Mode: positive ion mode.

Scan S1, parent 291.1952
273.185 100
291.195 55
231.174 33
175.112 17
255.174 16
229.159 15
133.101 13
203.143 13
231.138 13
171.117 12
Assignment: C18H27O3+; most likely C18H26O3 as [M+H]+. No structure assigned. tR 9.0 min.
Peak formulas, by exact mass: 291.195: C18H27O3+ precursor | 273.185: C18H25O2+ loss of H2O | 255.174: C18H23O+ loss of 2 H2O | 231.174: C16H23O+ loss of C2H4O2 | 231.138: C15H19O2+ loss of C3H8O | 229.159: C16H21O+ loss of C2H6O2 | 203.143: C14H19O+ loss of C4H8O2 | 175.112: C12H15O+ | 171.117: C13H15+

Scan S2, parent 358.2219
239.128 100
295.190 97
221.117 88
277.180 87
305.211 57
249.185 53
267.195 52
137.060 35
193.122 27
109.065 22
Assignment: C18H32NO6+; most likely C18H28O6 as [M+NH4]+. No structure assigned. tR 9.1 min.
Peak formulas, by exact mass: 295.190: C17H27O4+ loss of CH5NO2 | 277.180: C17H25O3+ loss of CH7NO3 | 267.195: C16H27O3+ loss of C2H5NO3 | 249.185: C16H25O2+ | 239.128: C13H19O4+ | 193.122: C12H17O2+ | 137.060: C8H9O2+ | 109.065: C7H9O+

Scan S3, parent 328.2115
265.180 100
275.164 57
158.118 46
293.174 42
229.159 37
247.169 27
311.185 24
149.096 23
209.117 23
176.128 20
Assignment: Composition C17H30NO5+; not identified further. tR 9.1 min.
Peak formulas, by exact mass: 311.185: C17H27O5+ loss of NH3 | 293.174: C17H25O4+ loss of H2O + NH3 | 275.164: C17H23O3+ loss of 2 H2O + NH3 | 265.180: C16H25O3+ loss of CH5NO2 | 247.169: C16H23O2+ loss of CH7NO3 | 229.159: C16H21O+ loss of CH9NO4 | 209.117: C12H17O3+ | 176.128: C8H18NO3+ | 158.118: C8H16NO2+ | 149.096: C10H13O+

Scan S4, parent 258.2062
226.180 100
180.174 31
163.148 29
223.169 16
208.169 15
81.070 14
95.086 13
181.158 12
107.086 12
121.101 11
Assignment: C14H28NO3+; most likely C14H27NO3 as [M+H]+. No structure assigned. Likely class: Fatty Acyls. tR 9.1 min.
Peak formulas, by exact mass: 226.180: C13H24NO2+ loss of CH4O | 223.169: C14H23O2+ loss of H2O + NH3 | 208.169: C13H22NO+ loss of CH6O2 | 181.158: C12H21O+ loss of C2H7NO2 | 180.174: C12H22N+ loss of C2H6O3 | 163.148: C12H19+ loss of C2H9NO3 | 107.086: C8H11+ | 95.086: C7H11+ | 81.070: C6H9+
Candidates for C14H27NO3 [M+H]+, with the chance of each: COC(=O)CCCCCCCCCCCC(N)=O (in silico), p=9% | 14-amino-14-oxotetradecanoic acid, NC(=O)CCCCCCCCCCCCC(=O)O (in silico), p=3% | none of these, p=88%

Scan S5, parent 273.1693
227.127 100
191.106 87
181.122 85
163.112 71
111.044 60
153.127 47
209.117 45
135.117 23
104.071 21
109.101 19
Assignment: C14H25O5+; most likely C14H24O5 as [M+H]+. No structure assigned. tR 9.1 min.
Peak formulas, by exact mass: 227.127: C12H19O4+ loss of C2H6O | 209.117: C12H17O3+ loss of C2H8O2 | 191.106: C12H15O2+ loss of C2H10O3 | 181.122: C11H17O2+ loss of C3H8O3 | 163.112: C11H15O+ | 153.127: C10H17O+ | 135.117: C10H15+ | 111.044: C6H7O2+ | 109.101: C8H13+

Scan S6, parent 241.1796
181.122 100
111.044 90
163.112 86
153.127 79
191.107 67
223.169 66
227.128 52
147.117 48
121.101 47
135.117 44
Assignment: Composition C14H25O3+; not identified further. tR 9.1 min.
Peak formulas, by exact mass: 223.169: C14H23O2+ loss of H2O | 181.122: C11H17O2+ loss of C3H8O | 163.112: C11H15O+ loss of C3H10O2 | 153.127: C10H17O+ loss of C4H8O2 | 147.117: C11H15+ loss of C3H10O3 | 135.117: C10H15+ | 111.044: C6H7O2+

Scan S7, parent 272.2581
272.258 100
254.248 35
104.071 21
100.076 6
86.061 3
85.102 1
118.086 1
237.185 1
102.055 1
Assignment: C16H34NO2+; most likely C16H33NO2 as [M+H]+. No structure assigned. tR 9.1 min.
Peak formulas, by exact mass: 272.258: C16H34NO2+ precursor | 254.248: C16H32NO+ loss of H2O | 104.071: C4H10NO2+ | 100.076: C5H10NO+ | 86.061: C4H8NO+
Candidates for C16H33NO2 [M+H]+, with the chance of each: 2-(Dodecyldimethylammonio)acetate, CCCCCCCCCCCC[N+](C)(C)CC(=O)[O-], p=45% | 4-dodecyl-4-oxidomorpholin-4-ium, CCCCCCCCCCCC[N+]1([O-])CCOCC1, p=6% | none of these, p=49%

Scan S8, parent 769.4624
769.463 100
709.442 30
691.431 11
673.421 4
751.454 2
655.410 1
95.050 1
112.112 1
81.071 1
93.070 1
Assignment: Not annotated. tR 9.1 min.

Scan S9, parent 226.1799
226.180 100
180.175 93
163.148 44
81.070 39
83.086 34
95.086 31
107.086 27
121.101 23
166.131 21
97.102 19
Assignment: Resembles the [M+H-H2O]+ spectrum of Brassylic acid (O=C(O)CCCCCCCCCCCC(=O)O, m/z 227.1642); the precursor differs by +HN -O. (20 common, 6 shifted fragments) Ion formula C13H24NO2+. The formula is firmer than the structure. Co-elutes with S4, which gives this ion as a fragment: possibly formed in the source. tR 9.1 min.
Peak formulas, by exact mass: 226.180: C13H24NO2+ precursor | 180.175: C12H22N+ loss of CH2O2 | 163.148: C12H19+ loss of CH5NO2 | 107.086: C8H11+ | 97.102: C7H13+ | 95.086: C7H11+ | 83.086: C6H11+ | 81.070: C6H9+

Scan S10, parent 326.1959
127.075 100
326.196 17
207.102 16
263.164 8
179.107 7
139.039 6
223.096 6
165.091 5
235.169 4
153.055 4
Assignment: C17H28NO5+; most likely C17H24O5 as [M+NH4]+. No structure assigned. tR 9.1 min.
Peak formulas, by exact mass: 326.196: C17H28NO5+ precursor | 263.164: C16H23O3+ loss of CH5NO2 | 223.096: C12H15O4+ | 207.102: C12H15O3+ | 179.107: C11H15O2+ | 165.091: C10H13O2+ | 139.039: C7H7O3+ | 127.075: C7H11O2+

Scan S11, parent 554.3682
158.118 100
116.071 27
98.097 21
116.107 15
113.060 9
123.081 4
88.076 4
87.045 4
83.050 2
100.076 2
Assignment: Composition C30H52NO8+; not identified further. Likely class: Organooxygen compounds. tR 9.2 min.
Peak formulas, by exact mass: 158.118: C8H16NO2+ | 123.081: C8H11O+ | 116.107: C6H14NO+ | 116.071: C5H10NO2+ | 113.060: C6H9O2+ | 98.097: C6H12N+

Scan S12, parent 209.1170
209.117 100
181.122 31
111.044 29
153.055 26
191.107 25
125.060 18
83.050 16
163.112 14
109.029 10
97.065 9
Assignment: Composition C12H17O3+; not identified further. tR 9.2 min.
Peak formulas, by exact mass: 209.117: C12H17O3+ precursor | 191.107: C12H15O2+ loss of H2O | 181.122: C11H17O2+ loss of CO | 163.112: C11H15O+ loss of CH2O2 | 153.055: C8H9O3+ loss of C4H8 | 125.060: C7H9O2+ loss of C5H8O | 111.044: C6H7O2+ loss of C6H10O | 109.029: C6H5O2+ | 97.065: C6H9O+ | 83.050: C5H7O+

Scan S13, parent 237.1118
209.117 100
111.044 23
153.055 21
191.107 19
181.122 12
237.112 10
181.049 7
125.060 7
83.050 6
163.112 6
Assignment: Composition C13H17O4+; not identified further. tR 9.2 min.
Peak formulas, by exact mass: 237.112: C13H17O4+ precursor | 209.117: C12H17O3+ loss of CO | 191.107: C12H15O2+ loss of CH2O2 | 181.122: C11H17O2+ loss of C2O2 | 181.049: C9H9O4+ loss of C4H8 | 163.112: C11H15O+ loss of C2H2O3 | 153.055: C8H9O3+ loss of C5H8O | 125.060: C7H9O2+ | 111.044: C6H7O2+ | 83.050: C5H7O+

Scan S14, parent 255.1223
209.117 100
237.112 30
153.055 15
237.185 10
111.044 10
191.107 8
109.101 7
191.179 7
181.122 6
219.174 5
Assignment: C13H19O5+; most likely C13H18O5 as [M+H]+. No structure assigned. tR 9.2 min.
Peak formulas, by exact mass: 237.112: C13H17O4+ loss of H2O | 209.117: C12H17O3+ loss of CH2O2 | 191.107: C12H15O2+ loss of CH2O2 + H2O | 181.122: C11H17O2+ loss of C2H2O3 | 153.055: C8H9O3+ | 111.044: C6H7O2+ | 109.101: C8H13+

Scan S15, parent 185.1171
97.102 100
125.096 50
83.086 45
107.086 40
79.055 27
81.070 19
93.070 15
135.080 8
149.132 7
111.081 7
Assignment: Composition C10H17O3+; not identified further. tR 9.2 min.
Peak formulas, by exact mass: 135.080: C9H11O+ loss of CH6O2 | 125.096: C8H13O+ loss of C2H4O2 | 111.081: C7H11O+ loss of C3H6O2 | 107.086: C8H11+ loss of C2H6O3 | 97.102: C7H13+ loss of C3H4O3 | 93.070: C7H9+ loss of C3H8O3 | 83.086: C6H11+ | 81.070: C6H9+ | 79.055: C6H7+

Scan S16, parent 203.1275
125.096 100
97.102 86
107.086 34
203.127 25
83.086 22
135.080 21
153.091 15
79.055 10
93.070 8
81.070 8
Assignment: Composition C10H19O4+; not identified further. Possibly formed in the source. tR 9.2 min.
Peak formulas, by exact mass: 203.127: C10H19O4+ precursor | 153.091: C9H13O2+ loss of CH6O2 | 135.080: C9H11O+ loss of CH8O3 | 125.096: C8H13O+ loss of C2H6O3 | 107.086: C8H11+ loss of C2H8O4 | 97.102: C7H13+ | 93.070: C7H9+ | 83.086: C6H11+ | 81.070: C6H9+ | 79.055: C6H7+

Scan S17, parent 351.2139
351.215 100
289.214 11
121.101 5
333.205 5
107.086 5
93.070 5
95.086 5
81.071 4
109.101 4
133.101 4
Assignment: Composition C18H32NaO5+; not identified further. Another ion of the same compound would help confirm this. tR 9.2 min.
Peak formulas, by exact mass: 351.215: C18H32NaO5+ precursor | 333.205: C18H30NaO4+ loss of H2O | 289.214: C17H30NaO2+ loss of CH2O3 | 109.101: C8H13+ | 107.086: C8H11+ | 95.086: C7H11+ | 93.070: C7H9+ | 81.071: C6H9+

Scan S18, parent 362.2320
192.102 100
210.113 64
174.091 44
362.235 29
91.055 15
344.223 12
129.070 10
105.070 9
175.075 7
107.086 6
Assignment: Composition C21H32NO4+; not identified further. tR 9.2 min.
Peak formulas, by exact mass: 362.235: C21H32NO4+ precursor | 344.223: C21H30NO3+ loss of H2O | 210.113: C11H16NO3+ | 192.102: C11H14NO2+ | 175.075: C11H11O2+ | 174.091: C11H12NO+ | 129.070: C10H9+ | 107.086: C8H11+ | 105.070: C8H9+ | 91.055: C7H7+

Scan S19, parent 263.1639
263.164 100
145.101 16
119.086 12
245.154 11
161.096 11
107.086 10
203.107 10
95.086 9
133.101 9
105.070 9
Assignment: Composition C16H23O3+; not identified further. tR 9.3 min.
Peak formulas, by exact mass: 263.164: C16H23O3+ precursor | 245.154: C16H21O2+ loss of H2O | 203.107: C13H15O2+ loss of C3H8O | 161.096: C11H13O+ | 145.101: C11H13+ | 119.086: C9H11+ | 107.086: C8H11+ | 105.070: C8H9+ | 95.086: C7H11+

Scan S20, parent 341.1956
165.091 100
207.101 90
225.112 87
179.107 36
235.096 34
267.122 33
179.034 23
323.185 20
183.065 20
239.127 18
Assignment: C18H29O6+; most likely C18H28O6 as [M+H]+. No structure assigned. tR 9.3 min.
Peak formulas, by exact mass: 323.185: C18H27O5+ loss of H2O | 267.122: C14H19O5+ loss of C4H10O | 225.112: C12H17O4+ | 207.101: C12H15O3+ | 183.065: C9H11O4+ | 179.107: C11H15O2+ | 179.034: C9H7O4+ | 165.091: C10H13O2+

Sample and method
Source given for the study: environmental samples
Acquired on: Q Exactive
Sample: setting: coastal seawater pier; storage ph: 2; time: 20 h; material: seawater extracted on PPL resin; treatment: xenobiotic mix spike; dose: 10 ng
Title: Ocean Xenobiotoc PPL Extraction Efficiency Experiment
